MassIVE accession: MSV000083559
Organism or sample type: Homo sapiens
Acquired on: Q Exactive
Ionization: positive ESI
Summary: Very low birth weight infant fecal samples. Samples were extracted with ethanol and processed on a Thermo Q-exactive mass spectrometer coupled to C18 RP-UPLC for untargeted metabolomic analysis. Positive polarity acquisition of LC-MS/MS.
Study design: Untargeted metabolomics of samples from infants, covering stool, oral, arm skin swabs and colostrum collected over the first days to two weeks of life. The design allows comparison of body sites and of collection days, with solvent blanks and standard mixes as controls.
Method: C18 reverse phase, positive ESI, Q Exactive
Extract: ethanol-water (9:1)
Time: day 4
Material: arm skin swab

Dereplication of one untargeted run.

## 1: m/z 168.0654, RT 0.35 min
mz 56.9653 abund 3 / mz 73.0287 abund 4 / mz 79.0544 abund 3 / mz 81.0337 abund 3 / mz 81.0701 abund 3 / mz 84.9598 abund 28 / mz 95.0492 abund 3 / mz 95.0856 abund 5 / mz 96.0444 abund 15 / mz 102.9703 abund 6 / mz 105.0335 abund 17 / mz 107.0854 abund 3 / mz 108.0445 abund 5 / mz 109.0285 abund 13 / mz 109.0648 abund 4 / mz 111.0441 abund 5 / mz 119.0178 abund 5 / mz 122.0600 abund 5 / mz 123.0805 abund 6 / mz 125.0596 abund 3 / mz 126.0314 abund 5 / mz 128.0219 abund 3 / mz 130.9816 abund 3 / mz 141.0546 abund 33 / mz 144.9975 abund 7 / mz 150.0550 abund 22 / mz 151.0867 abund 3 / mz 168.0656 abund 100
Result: The ion is C8H10NO3+.
Peak formulas, by exact mass: 73.0287 = C3H5O2+ (C5H5NO lost); 79.0544 = C6H7+ (C2H3NO3 lost); 81.0337 = C5H5O+ (C3H5NO2 lost); 81.0701 = C6H9+ (C2HNO3 lost); 95.0492 = C6H7O+ (C2H3NO2 lost); 96.0444 = C5H6NO+ (C3H4O2 lost); 105.0335 = C7H5O+ (CH5NO2 lost); 108.0445 = C6H6NO+ (C2H4O2 lost); 109.0285 = C6H5O2+ (C2H5NO lost); 109.0648 = C7H9O+ (CHNO2 lost); 111.0441 = C6H7O2+ (C2H3NO lost); 122.0600 = C7H8NO+ (CH2O2 lost); 125.0596 = C7H9O2+ (HNCO lost); 126.0314 = C6H6O3+•; 141.0546 = C7H9O3+ (HCN lost); 150.0550 = C8H8NO2+ (H2O lost); 168.0656 = precursor

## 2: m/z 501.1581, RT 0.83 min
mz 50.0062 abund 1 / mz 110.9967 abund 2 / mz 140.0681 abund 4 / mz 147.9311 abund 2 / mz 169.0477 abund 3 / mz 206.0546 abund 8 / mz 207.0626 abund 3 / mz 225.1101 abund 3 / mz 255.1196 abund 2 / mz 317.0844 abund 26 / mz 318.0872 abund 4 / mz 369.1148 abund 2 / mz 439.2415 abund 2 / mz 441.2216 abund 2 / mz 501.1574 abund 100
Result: C20H30NaO13+; most likely C20H30O13 as [M+Na]+. No structure assigned.
Peak formulas, by exact mass: 169.0477 = C6H10NaO4+; 206.0546 = C9H11NaO4+•; 207.0626 = C9H12NaO4+; 225.1101 = C10H18NaO4+; 255.1196 = C11H20NaO5+; 317.0844 = C11H18NaO9+; 369.1148 = C15H22NaO9+; 501.1574 = precursor

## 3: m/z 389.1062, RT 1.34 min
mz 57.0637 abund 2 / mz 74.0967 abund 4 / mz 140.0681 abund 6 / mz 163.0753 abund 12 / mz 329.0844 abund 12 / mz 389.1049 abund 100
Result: C14H22NaO11+; most likely C14H22O11 as [M+Na]+. No structure assigned. Likely class: Organooxygen compounds. This ion alone may not settle the call.
Peak formulas, by exact mass: 163.0753 = C10H11O2+; 329.0844 = C12H18NaO9+ (C2H4O2 lost); 389.1049 = precursor

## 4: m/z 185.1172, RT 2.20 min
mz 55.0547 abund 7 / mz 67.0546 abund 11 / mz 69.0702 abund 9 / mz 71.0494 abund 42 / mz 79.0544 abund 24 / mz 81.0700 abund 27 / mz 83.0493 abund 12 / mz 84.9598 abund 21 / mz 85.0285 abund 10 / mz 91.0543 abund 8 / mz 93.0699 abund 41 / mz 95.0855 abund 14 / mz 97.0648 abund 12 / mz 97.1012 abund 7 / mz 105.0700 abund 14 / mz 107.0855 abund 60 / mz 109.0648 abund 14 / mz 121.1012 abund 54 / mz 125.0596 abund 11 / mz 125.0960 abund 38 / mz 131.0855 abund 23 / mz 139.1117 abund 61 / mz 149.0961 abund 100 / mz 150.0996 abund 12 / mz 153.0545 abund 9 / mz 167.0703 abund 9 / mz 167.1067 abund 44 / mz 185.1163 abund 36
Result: Level 3: related to the [M+H-H2O]+ ion of 3-hydroxy-4-decenoic acid, CCCCCC=CC(O)CC(=O)O, with +O (+15.9949 Da). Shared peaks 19, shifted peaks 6. Ion formula C10H17O3+. The formula is firmer than the structure.
Peak formulas, by exact mass: 55.0547 = C4H7+; 67.0546 = C5H7+; 69.0702 = C5H9+; 71.0494 = C4H7O+; 79.0544 = C6H7+; 81.0700 = C6H9+; 83.0493 = C5H7O+; 85.0285 = C4H5O2+; 91.0543 = C7H7+ (C3H10O3 lost); 93.0699 = C7H9+ (C3H8O3 lost); 95.0855 = C7H11+ (C3H6O3 lost); 97.0648 = C6H9O+ (C4H8O2 lost); 105.0700 = C8H9+ (C2H8O3 lost); 107.0855 = C8H11+ (C2H6O3 lost); 109.0648 = C7H9O+ (C3H8O2 lost); 125.0596 = C7H9O2+ (C3H8O lost); 125.0960 = C8H13O+ (C2H4O2 lost); 131.0855 = C10H11+ (3 H2O lost); 139.1117 = C9H15O+ (CH2O2 lost); 149.0961 = C10H13O+ (2 H2O lost); 167.1067 = C10H15O2+ (H2O lost); 185.1163 = precursor

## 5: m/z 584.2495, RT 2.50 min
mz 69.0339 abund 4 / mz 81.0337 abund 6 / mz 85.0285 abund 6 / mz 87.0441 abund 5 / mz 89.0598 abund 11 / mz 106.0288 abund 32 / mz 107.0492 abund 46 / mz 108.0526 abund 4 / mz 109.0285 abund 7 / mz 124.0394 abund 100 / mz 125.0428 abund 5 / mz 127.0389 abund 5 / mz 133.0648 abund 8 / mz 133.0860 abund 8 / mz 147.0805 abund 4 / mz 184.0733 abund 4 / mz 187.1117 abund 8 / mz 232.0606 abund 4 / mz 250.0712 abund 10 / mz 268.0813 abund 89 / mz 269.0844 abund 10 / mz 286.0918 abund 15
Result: The ion is C31H38NO10+.
Peak formulas, by exact mass: 69.0339 = C4H5O+; 81.0337 = C5H5O+; 85.0285 = C4H5O2+; 87.0441 = C4H7O2+; 89.0598 = C4H9O2+; 106.0288 = C6H4NO+; 107.0492 = C7H7O+; 109.0285 = C6H5O2+; 124.0394 = C6H6NO2+; 127.0389 = C6H7O3+; 133.0648 = C9H9O+; 133.0860 = C6H13O3+; 147.0805 = C10H11O+; 187.1117 = C13H15O+; 232.0606 = C12H10NO4+; 250.0712 = C12H12NO5+; 268.0813 = C12H14NO6+; 286.0918 = C12H16NO7+

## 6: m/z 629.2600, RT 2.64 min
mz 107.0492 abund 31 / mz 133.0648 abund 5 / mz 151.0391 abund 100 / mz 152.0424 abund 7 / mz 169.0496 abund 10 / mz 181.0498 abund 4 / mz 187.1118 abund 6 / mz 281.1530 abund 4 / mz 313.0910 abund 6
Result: The ion is C33H41O12+.
Peak formulas, by exact mass: 107.0492 = C7H7O+; 133.0648 = C9H9O+; 151.0391 = C8H7O3+; 169.0496 = C8H9O4+; 181.0498 = C9H9O4+; 187.1118 = C13H15O+; 281.1530 = C19H21O2+; 313.0910 = C14H17O8+

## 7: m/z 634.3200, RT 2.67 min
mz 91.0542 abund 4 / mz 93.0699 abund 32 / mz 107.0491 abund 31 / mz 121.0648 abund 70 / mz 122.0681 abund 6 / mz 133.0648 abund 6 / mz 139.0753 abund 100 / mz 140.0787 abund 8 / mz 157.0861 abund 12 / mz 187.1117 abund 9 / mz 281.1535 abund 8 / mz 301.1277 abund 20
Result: C33H48NO11+; most likely C33H44O11 as [M+NH4]+. No structure assigned.
Peak formulas, by exact mass: 91.0542 = C7H7+; 93.0699 = C7H9+; 107.0491 = C7H7O+; 121.0648 = C8H9O+; 133.0648 = C9H9O+; 139.0753 = C8H11O2+; 157.0861 = C8H13O3+; 187.1117 = C13H15O+; 281.1535 = C19H21O2+; 301.1277 = C14H21O7+

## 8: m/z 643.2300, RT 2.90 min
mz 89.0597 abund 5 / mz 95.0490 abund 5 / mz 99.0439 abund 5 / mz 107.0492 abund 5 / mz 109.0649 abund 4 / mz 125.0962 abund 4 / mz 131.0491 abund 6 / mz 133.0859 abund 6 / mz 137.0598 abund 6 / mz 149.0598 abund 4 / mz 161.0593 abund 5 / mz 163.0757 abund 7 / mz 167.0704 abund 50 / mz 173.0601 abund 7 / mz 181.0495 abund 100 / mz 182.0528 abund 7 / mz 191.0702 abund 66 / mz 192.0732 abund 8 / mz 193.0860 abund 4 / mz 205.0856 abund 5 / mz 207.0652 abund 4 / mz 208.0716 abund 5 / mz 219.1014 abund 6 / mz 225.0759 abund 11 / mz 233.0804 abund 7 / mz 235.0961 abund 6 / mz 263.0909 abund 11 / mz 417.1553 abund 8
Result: Level 4: C23H38N4O17 | [M+H]+.
Peak formulas, by exact mass: 89.0597 = C4H9O2+; 95.0490 = C6H7O+; 99.0439 = C5H7O2+; 107.0492 = C7H7O+; 109.0649 = C7H9O+; 125.0962 = C8H13O+; 131.0491 = C9H7O+; 133.0859 = C6H13O3+; 137.0598 = C8H9O2+; 149.0598 = C9H9O2+; 161.0593 = C10H9O2+; 163.0757 = C10H11O2+; 167.0704 = C9H11O3+; 173.0601 = C11H9O2+; 181.0495 = C9H9O4+; 191.0702 = C11H11O3+; 193.0860 = C11H13O3+; 205.0856 = C12H13O3+; 207.0652 = C11H11O4+; 208.0716 = C9H10N3O3+; 219.1014 = C13H15O3+; 233.0804 = C13H13O4+; 235.0961 = C13H15O4+; 263.0909 = C14H15O5+

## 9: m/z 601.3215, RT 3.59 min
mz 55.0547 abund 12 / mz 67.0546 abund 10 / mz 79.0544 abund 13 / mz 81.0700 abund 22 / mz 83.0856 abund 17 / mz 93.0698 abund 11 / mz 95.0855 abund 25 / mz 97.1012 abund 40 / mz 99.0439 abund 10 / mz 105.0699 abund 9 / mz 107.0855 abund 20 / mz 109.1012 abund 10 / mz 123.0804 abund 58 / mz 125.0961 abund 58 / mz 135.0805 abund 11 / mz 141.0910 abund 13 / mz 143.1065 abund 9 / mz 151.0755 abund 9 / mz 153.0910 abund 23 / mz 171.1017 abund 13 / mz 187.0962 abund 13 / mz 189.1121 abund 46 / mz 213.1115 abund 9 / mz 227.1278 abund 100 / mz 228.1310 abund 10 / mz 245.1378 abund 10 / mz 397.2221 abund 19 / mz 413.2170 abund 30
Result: C30H49O12+; most likely C30H48O12 as [M+H]+. No structure assigned.
Peak formulas, by exact mass: 55.0547 = C4H7+; 67.0546 = C5H7+; 79.0544 = C6H7+; 81.0700 = C6H9+; 83.0856 = C6H11+; 93.0698 = C7H9+; 95.0855 = C7H11+; 97.1012 = C7H13+; 99.0439 = C5H7O2+; 105.0699 = C8H9+; 107.0855 = C8H11+; 109.1012 = C8H13+; 125.0961 = C8H13O+; 135.0805 = C9H11O+; 141.0910 = C8H13O2+; 143.1065 = C8H15O2+; 151.0755 = C9H11O2+; 153.0910 = C9H13O2+; 171.1017 = C9H15O3+; 187.0962 = C9H15O4+; 189.1121 = C9H17O4+; 213.1115 = C11H17O4+; 227.1278 = C12H19O4+; 245.1378 = C12H21O5+; 397.2221 = C21H33O7+; 413.2170 = C21H33O8+

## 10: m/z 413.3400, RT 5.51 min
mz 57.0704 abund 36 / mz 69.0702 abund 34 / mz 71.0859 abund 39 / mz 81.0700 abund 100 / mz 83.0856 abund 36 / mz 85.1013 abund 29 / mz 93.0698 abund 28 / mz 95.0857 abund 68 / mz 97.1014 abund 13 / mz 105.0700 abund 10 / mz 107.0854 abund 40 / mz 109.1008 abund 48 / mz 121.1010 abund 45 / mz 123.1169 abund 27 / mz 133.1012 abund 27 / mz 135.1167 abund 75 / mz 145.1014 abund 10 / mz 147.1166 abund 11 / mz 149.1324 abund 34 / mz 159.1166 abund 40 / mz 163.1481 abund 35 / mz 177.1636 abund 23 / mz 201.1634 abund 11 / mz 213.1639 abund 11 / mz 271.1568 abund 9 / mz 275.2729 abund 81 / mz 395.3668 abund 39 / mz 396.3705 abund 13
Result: The ion is C28H45O2+.
Peak formulas, by exact mass: 57.0704 = C4H9+; 69.0702 = C5H9+; 71.0859 = C5H11+; 81.0700 = C6H9+; 83.0856 = C6H11+; 85.1013 = C6H13+; 93.0698 = C7H9+; 95.0857 = C7H11+; 97.1014 = C7H13+; 105.0700 = C8H9+; 107.0854 = C8H11+; 109.1008 = C8H13+; 121.1010 = C9H13+; 123.1169 = C9H15+; 133.1012 = C10H13+; 135.1167 = C10H15+; 145.1014 = C11H13+; 147.1166 = C11H15+; 149.1324 = C11H17+; 159.1166 = C12H15+; 163.1481 = C12H19+; 177.1636 = C13H21+; 201.1634 = C15H21+; 213.1639 = C16H21+; 275.2729 = C20H35+
